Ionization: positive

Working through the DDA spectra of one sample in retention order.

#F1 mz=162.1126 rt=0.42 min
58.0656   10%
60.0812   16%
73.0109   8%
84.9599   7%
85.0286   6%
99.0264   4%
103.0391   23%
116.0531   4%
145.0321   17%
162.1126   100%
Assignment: Composition C7H16NO3+; not identified further. Confidence 1.00.
Assigned peaks: 58.0656 C3H8N+ | 60.0812 C3H10N+ | 85.0286 C4H5O2+ (loss of C3H11NO) | 103.0391 C4H7O3+ (loss of C3H9N) | 162.1126 C7H16NO3+ (precursor)

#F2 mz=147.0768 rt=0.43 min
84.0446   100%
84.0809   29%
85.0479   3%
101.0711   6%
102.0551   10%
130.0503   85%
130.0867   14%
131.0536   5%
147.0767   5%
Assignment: Putatively Glutamine (C5H10N2O3, [M+H]+): N=C(O)CCC(N)C(=O)O.
Assigned peaks: 84.0446 C4H6NO+ (loss of CH5NO2) | 101.0711 C4H9N2O+ (loss of CH2O2) | 102.0551 C4H8NO2+ (loss of CH3NO) | 130.0503 C5H8NO3+ (loss of NH3) | 147.0767 C5H11N2O3+ (precursor)

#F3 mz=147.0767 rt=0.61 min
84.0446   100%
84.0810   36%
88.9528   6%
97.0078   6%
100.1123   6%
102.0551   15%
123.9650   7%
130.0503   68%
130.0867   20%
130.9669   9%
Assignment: [M+H]+ of C5H10N2O3: Glutamine, NC(=O)CCC(N)C(=O)O. Class: Carboxylic acids and derivatives. Confidence 0.95.
Assigned peaks: 84.0446 C4H6NO+ (loss of CH5NO2) | 102.0551 C4H8NO2+ (loss of CH3NO) | 130.0503 C5H8NO3+ (loss of NH3)
Structure candidates for C5H10N2O3 [M+H]+, most likely first: Glutamine, NC(=O)CCC(N)C(=O)O (0.95) | other (0.05)

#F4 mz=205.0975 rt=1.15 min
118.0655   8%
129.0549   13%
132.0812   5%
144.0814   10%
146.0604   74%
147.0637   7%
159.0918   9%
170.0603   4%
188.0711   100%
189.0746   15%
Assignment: [M+H]+ of Tryptophan (C11H12N2O2); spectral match. NC(Cc1c[nH]c2ccccc12)C(=O)O The spectrum does not separate it from O=C(O)CNCc1c[nH]c2ccccc12.
Assigned peaks: 118.0655 C8H8N+ (loss of C3H5NO2) | 132.0812 C9H10N+ (loss of C2H3NO2) | 144.0814 C10H10N+ (loss of CH3NO2) | 146.0604 C9H8NO+ (loss of C2H5NO) | 159.0918 C10H11N2+ (loss of CH2O2) | 170.0603 C11H8NO+ (loss of H2O + NH3) | 188.0711 C11H10NO2+ (loss of NH3)

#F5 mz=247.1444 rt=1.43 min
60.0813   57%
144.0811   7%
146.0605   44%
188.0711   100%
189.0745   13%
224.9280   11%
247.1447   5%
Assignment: C14H18N2O2, seen as [M+H]+. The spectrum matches Hypaphorine, C[N+](C)(C)C(Cc1c[nH]c2ccccc12)C(=O)[O-] (MSI level 2).
Assigned peaks: 60.0813 C3H10N+ protonated trimethylamine | 144.0811 C10H10N+ | 146.0605 C9H8NO+ | 188.0711 C11H10NO2+ (loss of C3H9N) | 247.1447 C14H19N2O2+ (precursor)

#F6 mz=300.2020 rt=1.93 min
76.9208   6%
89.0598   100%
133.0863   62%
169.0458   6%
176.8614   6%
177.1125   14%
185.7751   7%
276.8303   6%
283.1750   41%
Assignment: [M+NH4]+ of C12H26O7: Hexaethylene glycol, OCCOCCOCCOCCOCCOCCO. Confidence 0.93.
Assigned peaks: 89.0598 C4H9O2+ | 133.0863 C6H13O3+ | 283.1750 C12H27O7+ (loss of NH3)
Structure candidates for C12H26O7 [M+NH4]+, most likely first: Hexaethylene glycol, OCCOCCOCCOCCOCCOCCO (0.93) | other (0.07)

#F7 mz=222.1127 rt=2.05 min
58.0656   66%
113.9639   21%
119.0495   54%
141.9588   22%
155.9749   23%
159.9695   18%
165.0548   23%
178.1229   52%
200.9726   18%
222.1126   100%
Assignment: Composition C12H16NO3+; not identified further. Confidence 1.00.
Assigned peaks: 58.0656 C3H8N+ | 119.0495 C8H7O+ | 165.0548 C9H9O3+ (loss of C3H7N) | 178.1229 C11H16NO+ (loss of CO2) | 222.1126 C12H16NO3+ (precursor)

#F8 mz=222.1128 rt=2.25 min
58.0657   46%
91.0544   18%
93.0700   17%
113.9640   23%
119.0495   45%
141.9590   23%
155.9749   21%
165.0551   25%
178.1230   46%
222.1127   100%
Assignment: Composition C12H16NO3+; not identified further. Confidence 1.00.
Assigned peaks: 58.0657 C3H8N+ | 91.0544 C7H7+ | 93.0700 C7H9+ | 119.0495 C8H7O+ | 165.0551 C9H9O3+ (loss of C3H7N) | 178.1230 C11H16NO+ (loss of CO2) | 222.1127 C12H16NO3+ (precursor)

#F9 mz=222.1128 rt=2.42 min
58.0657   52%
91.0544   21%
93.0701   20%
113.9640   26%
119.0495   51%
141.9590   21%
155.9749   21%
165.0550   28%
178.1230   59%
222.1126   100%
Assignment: Composition C12H16NO3+; not identified further. Confidence 1.00.
Assigned peaks: 58.0657 C3H8N+ | 91.0544 C7H7+ | 93.0701 C7H9+ | 119.0495 C8H7O+ | 165.0550 C9H9O3+ (loss of C3H7N) | 178.1230 C11H16NO+ (loss of CO2) | 222.1126 C12H16NO3+ (precursor)

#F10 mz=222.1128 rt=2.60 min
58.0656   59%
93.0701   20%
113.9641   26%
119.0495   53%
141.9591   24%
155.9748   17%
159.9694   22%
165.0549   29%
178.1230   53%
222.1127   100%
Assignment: Composition C12H16NO3+; not identified further. Confidence 1.00.
Assigned peaks: 58.0656 C3H8N+ | 93.0701 C7H9+ | 119.0495 C8H7O+ | 165.0549 C9H9O3+ (loss of C3H7N) | 178.1230 C11H16NO+ (loss of CO2) | 222.1127 C12H16NO3+ (precursor)

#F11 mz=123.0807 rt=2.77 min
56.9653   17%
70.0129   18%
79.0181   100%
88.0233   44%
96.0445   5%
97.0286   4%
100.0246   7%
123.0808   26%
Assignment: C8H11O+; most likely C8H10O as [M+H]+. No structure assigned. Confidence 0.98.
Assigned peaks: 79.0181 C5H3O+ (loss of C3H8) | 123.0808 C8H11O+ (precursor)

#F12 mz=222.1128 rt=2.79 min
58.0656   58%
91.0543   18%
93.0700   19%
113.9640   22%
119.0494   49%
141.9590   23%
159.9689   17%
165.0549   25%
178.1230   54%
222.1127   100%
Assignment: Composition C12H16NO3+; not identified further. Confidence 1.00.
Assigned peaks: 58.0656 C3H8N+ | 91.0543 C7H7+ | 93.0700 C7H9+ | 119.0494 C8H7O+ | 165.0549 C9H9O3+ (loss of C3H7N) | 178.1230 C11H16NO+ (loss of CO2) | 222.1127 C12H16NO3+ (precursor)

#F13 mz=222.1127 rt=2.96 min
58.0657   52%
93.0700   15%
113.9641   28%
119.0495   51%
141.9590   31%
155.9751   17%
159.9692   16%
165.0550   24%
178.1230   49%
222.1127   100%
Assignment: Composition C12H16NO3+; not identified further. Confidence 1.00.
Assigned peaks: 58.0657 C3H8N+ | 93.0700 C7H9+ | 119.0495 C8H7O+ | 165.0550 C9H9O3+ (loss of C3H7N) | 178.1230 C11H16NO+ (loss of CO2) | 222.1127 C12H16NO3+ (precursor)

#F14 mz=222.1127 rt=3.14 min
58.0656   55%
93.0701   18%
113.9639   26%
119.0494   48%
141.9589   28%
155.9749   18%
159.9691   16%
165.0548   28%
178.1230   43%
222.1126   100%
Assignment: Composition C12H16NO3+; not identified further. Confidence 1.00.
Assigned peaks: 58.0656 C3H8N+ | 93.0701 C7H9+ | 119.0494 C8H7O+ | 165.0548 C9H9O3+ (loss of C3H7N) | 178.1230 C11H16NO+ (loss of CO2) | 222.1126 C12H16NO3+ (precursor)

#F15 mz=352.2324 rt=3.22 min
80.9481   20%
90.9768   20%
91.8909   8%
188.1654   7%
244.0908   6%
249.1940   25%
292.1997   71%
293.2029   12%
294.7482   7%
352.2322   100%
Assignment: No confident match or formula.

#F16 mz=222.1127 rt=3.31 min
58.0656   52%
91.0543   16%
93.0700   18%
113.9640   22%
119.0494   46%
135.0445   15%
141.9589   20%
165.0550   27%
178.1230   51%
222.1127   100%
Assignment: Composition C12H16NO3+; not identified further. Confidence 1.00.
Assigned peaks: 58.0656 C3H8N+ | 91.0543 C7H7+ | 93.0700 C7H9+ | 119.0494 C8H7O+ | 135.0445 C8H7O2+ (loss of C4H9NO) | 165.0550 C9H9O3+ (loss of C3H7N) | 178.1230 C11H16NO+ (loss of CO2) | 222.1127 C12H16NO3+ (precursor)

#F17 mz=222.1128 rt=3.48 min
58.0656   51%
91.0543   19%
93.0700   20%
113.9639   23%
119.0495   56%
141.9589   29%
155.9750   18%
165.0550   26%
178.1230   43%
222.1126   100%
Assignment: Composition C12H16NO3+; not identified further. Confidence 1.00.
Assigned peaks: 58.0656 C3H8N+ | 91.0543 C7H7+ | 93.0700 C7H9+ | 119.0495 C8H7O+ | 165.0550 C9H9O3+ (loss of C3H7N) | 178.1230 C11H16NO+ (loss of CO2) | 222.1126 C12H16NO3+ (precursor)

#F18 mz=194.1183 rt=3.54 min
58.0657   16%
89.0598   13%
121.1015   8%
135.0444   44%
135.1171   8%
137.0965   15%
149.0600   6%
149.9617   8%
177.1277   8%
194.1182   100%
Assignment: Composition C11H16NO2+; not identified further. Confidence 0.99.
Assigned peaks: 58.0657 C3H8N+ | 121.1015 C9H13+ (loss of C2H3NO2) | 135.0444 C8H7O2+ (loss of C3H9N) | 135.1171 C10H15+ (loss of CHNO2) | 137.0965 C9H13O+ (loss of C2H3NO) | 149.0600 C9H9O2+ (loss of C2H7N) | 194.1182 C11H16NO2+ (precursor)
Structure candidates, most likely first: (3-carboxyphenyl)methyl-trimethylazanium, C[N+](C)(C)Cc1cccc(C(=O)O)c1 as [M]+ (0.22) | (4-carboxyphenyl)methyl-trimethylazanium, C[N+](C)(C)Cc1ccc(C(=O)O)cc1 as [M]+ (0.17) | 1,3-Benzodioxolylbutanamine, CCC(N)Cc1ccc2c(c1)OCO2 as [M+H]+ (0.11) | C[N+](C)(C)CC(=O)c1ccc(O)cc1 as [M]+ (in silico) (0.03) | other (0.47)

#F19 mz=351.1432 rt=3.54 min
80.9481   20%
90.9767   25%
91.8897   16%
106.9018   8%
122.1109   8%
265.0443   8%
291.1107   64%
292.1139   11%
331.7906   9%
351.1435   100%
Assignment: No annotation.

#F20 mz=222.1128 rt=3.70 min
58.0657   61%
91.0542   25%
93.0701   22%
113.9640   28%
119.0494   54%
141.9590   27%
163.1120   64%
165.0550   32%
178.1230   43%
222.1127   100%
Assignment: Composition C12H16NO3+; not identified further. Confidence 1.00.
Assigned peaks: 58.0657 C3H8N+ | 91.0542 C7H7+ | 93.0701 C7H9+ | 119.0494 C8H7O+ | 163.1120 C11H15O+ (loss of CHNO2) | 165.0550 C9H9O3+ (loss of C3H7N) | 178.1230 C11H16NO+ (loss of CO2) | 222.1127 C12H16NO3+ (precursor)

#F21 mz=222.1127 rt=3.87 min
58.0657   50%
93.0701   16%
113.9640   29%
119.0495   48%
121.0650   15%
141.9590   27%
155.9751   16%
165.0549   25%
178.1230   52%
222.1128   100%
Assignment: Composition C12H16NO3+; not identified further. Confidence 1.00.
Assigned peaks: 58.0657 C3H8N+ | 93.0701 C7H9+ | 119.0495 C8H7O+ | 121.0650 C8H9O+ | 165.0549 C9H9O3+ (loss of C3H7N) | 178.1230 C11H16NO+ (loss of CO2) | 222.1128 C12H16NO3+ (precursor)

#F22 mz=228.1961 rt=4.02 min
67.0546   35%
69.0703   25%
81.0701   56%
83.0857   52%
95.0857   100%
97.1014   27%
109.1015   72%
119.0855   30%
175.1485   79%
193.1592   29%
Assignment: Composition C13H26NO2+; not identified further. Confidence 1.00.
Assigned peaks: 67.0546 C5H7+ | 69.0703 C5H9+ | 81.0701 C6H9+ | 83.0857 C6H11+ | 95.0857 C7H11+ | 97.1014 C7H13+ | 109.1015 C8H13+ | 119.0855 C9H11+ | 175.1485 C13H19+ (loss of 2 H2O + NH3) | 193.1592 C13H21O+ (loss of H2O + NH3)

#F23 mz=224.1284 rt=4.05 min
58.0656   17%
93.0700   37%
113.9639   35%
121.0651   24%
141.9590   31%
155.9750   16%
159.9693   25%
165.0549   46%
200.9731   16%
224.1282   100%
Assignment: Composition C12H18NO3+; not identified further. Confidence 1.00.
Assigned peaks: 58.0656 C3H8N+ | 93.0700 C7H9+ | 121.0651 C8H9O+ | 165.0549 C9H9O3+ (loss of C3H9N) | 224.1282 C12H18NO3+ (precursor)

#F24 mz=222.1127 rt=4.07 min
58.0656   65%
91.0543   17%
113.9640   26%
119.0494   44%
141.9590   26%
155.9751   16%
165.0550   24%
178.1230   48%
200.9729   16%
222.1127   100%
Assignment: Composition C12H16NO3+; not identified further. Confidence 1.00.
Assigned peaks: 58.0656 C3H8N+ | 91.0543 C7H7+ | 119.0494 C8H7O+ | 165.0550 C9H9O3+ (loss of C3H7N) | 178.1230 C11H16NO+ (loss of CO2) | 222.1127 C12H16NO3+ (precursor)

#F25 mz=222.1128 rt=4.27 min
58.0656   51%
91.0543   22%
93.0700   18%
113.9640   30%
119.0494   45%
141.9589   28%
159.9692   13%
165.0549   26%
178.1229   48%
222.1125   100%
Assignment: Composition C12H16NO3+; not identified further. Confidence 1.00.
Assigned peaks: 58.0656 C3H8N+ | 91.0543 C7H7+ | 93.0700 C7H9+ | 119.0494 C8H7O+ | 165.0549 C9H9O3+ (loss of C3H7N) | 178.1229 C11H16NO+ (loss of CO2) | 222.1125 C12H16NO3+ (precursor)

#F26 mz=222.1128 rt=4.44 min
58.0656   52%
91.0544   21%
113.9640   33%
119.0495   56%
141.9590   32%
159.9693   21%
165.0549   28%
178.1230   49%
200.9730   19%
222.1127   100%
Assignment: Composition C12H16NO3+; not identified further. Confidence 1.00.
Assigned peaks: 58.0656 C3H8N+ | 91.0544 C7H7+ | 119.0495 C8H7O+ | 165.0549 C9H9O3+ (loss of C3H7N) | 178.1230 C11H16NO+ (loss of CO2) | 222.1127 C12H16NO3+ (precursor)

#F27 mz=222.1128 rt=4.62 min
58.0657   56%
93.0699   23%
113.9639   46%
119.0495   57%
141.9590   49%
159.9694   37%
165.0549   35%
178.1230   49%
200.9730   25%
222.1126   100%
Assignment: Composition C12H16NO3+; not identified further. Confidence 1.00.
Assigned peaks: 58.0657 C3H8N+ | 93.0699 C7H9+ | 119.0495 C8H7O+ | 165.0549 C9H9O3+ (loss of C3H7N) | 178.1230 C11H16NO+ (loss of CO2) | 222.1126 C12H16NO3+ (precursor)

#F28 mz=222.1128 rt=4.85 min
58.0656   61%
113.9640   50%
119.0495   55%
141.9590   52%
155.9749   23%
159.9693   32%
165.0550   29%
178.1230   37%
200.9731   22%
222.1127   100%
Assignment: Composition C12H16NO3+; not identified further. Confidence 1.00.
Assigned peaks: 58.0656 C3H8N+ | 119.0495 C8H7O+ | 165.0550 C9H9O3+ (loss of C3H7N) | 178.1230 C11H16NO+ (loss of CO2) | 222.1127 C12H16NO3+ (precursor)

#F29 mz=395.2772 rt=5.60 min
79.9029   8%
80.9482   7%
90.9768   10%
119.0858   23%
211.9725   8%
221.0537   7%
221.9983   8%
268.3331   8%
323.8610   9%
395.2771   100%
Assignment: No annotation.

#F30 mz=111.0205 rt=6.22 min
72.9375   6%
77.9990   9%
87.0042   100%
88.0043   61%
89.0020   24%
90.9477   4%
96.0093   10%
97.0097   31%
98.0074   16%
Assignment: No annotation.

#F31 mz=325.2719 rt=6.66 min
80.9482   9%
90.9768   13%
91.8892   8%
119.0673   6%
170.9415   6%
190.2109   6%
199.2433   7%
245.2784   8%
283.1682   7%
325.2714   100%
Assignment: Unknown.

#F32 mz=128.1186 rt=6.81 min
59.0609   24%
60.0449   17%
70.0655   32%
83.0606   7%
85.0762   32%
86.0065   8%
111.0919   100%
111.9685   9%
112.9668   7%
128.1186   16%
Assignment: Composition C6H14N3+; not identified further. Confidence 1.00.
Assigned peaks: 59.0609 C2H7N2+ (loss of C4H7N) | 70.0655 C4H8N+ (loss of C2H6N2) | 83.0606 C4H7N2+ (loss of C2H7N) | 85.0762 C4H9N2+ (loss of C2H5N) | 111.0919 C6H11N2+ (loss of NH3) | 128.1186 C6H14N3+ (precursor)
Structure candidates for C6H13N3 [M+H]+, most likely first: 2-(2-methyl-4,5-dihydroimidazol-1-yl)ethanamine, CC1=NCCN1CCN (0.10) | other (0.90)

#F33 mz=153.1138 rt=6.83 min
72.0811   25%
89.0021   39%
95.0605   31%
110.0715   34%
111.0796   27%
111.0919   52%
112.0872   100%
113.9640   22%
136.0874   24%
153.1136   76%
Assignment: Composition C7H13N4+; not identified further. Confidence 0.99.
Assigned peaks: 72.0811 C4H10N+ (loss of C3H3N3) | 95.0605 C5H7N2+ (loss of C2H6N2) | 110.0715 C5H8N3+ (loss of C2H5N) | 111.0919 C6H11N2+ (loss of CH2N2) | 112.0872 C5H10N3+ (loss of C2H3N) | 136.0874 C7H10N3+ (loss of NH3) | 153.1136 C7H13N4+ (precursor)

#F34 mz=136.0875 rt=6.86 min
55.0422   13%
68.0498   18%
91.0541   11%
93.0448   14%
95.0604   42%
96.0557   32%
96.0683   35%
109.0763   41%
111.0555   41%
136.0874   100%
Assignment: Composition C7H10N3+; not identified further. Confidence 0.99.
Assigned peaks: 68.0498 C4H6N+ (loss of C3H4N2) | 93.0448 C5H5N2+ (loss of C2H5N) | 95.0604 C5H7N2+ (loss of C2H3N) | 96.0557 C4H6N3+ (loss of C3H4) | 109.0763 C6H9N2+ (loss of HCN) | 136.0874 C7H10N3+ (precursor)

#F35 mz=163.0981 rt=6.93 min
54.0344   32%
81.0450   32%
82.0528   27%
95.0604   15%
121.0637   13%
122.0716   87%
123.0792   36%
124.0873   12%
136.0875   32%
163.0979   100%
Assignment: Composition C8H11N4+; not identified further. Confidence 1.00.
Assigned peaks: 54.0344 C3H4N+ | 81.0450 C4H5N2+ (loss of C4H6N2) | 95.0604 C5H7N2+ (loss of C3H4N2) | 121.0637 C6H7N3+• | 122.0716 C6H8N3+ (loss of C2H3N) | 123.0792 C6H9N3+• | 124.0873 C6H10N3+ (loss of C2HN) | 136.0875 C7H10N3+ (loss of HCN) | 163.0979 C8H11N4+ (precursor)

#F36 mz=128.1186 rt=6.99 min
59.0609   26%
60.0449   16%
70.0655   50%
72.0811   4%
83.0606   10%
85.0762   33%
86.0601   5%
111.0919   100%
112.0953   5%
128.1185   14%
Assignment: Composition C6H14N3+; not identified further. Confidence 1.00.
Assigned peaks: 59.0609 C2H7N2+ (loss of C4H7N) | 70.0655 C4H8N+ (loss of C2H6N2) | 83.0606 C4H7N2+ (loss of C2H7N) | 85.0762 C4H9N2+ (loss of C2H5N) | 111.0919 C6H11N2+ (loss of NH3) | 128.1185 C6H14N3+ (precursor)
Structure candidates for C6H13N3 [M+H]+, most likely first: 2-(2-methyl-4,5-dihydroimidazol-1-yl)ethanamine, CC1=NCCN1CCN (0.10) | other (0.90)

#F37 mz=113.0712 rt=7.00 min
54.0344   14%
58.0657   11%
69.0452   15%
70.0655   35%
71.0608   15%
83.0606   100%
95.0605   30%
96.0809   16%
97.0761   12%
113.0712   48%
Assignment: Composition C5H9N2O+; not identified further. Confidence 1.00.
Assigned peaks: 54.0344 C3H4N+ (loss of C2H5NO) | 58.0657 C3H8N+ (loss of C2HNO) | 69.0452 C3H5N2+ (loss of C2H4O) | 70.0655 C4H8N+ (loss of HNCO) | 71.0608 C3H7N2+ (loss of C2H2O) | 83.0606 C4H7N2+ (loss of CH2O) | 95.0605 C5H7N2+ (loss of H2O) | 113.0712 C5H9N2O+ (precursor)

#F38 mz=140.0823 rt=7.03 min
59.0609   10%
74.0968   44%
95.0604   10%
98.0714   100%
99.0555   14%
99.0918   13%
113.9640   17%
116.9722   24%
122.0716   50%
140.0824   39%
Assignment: C6H10N3O+; most likely C6H9N3O as [M+H]+. No structure assigned. Confidence 0.91.
Assigned peaks: 59.0609 C2H7N2+ (loss of C4H3NO) | 95.0604 C5H7N2+ (loss of CH3NO) | 98.0714 C4H8N3+ (loss of C2H2O) | 99.0555 C4H7N2O+ (loss of C2H3N) | 122.0716 C6H8N3+ (loss of H2O) | 140.0824 C6H10N3O+ (precursor)
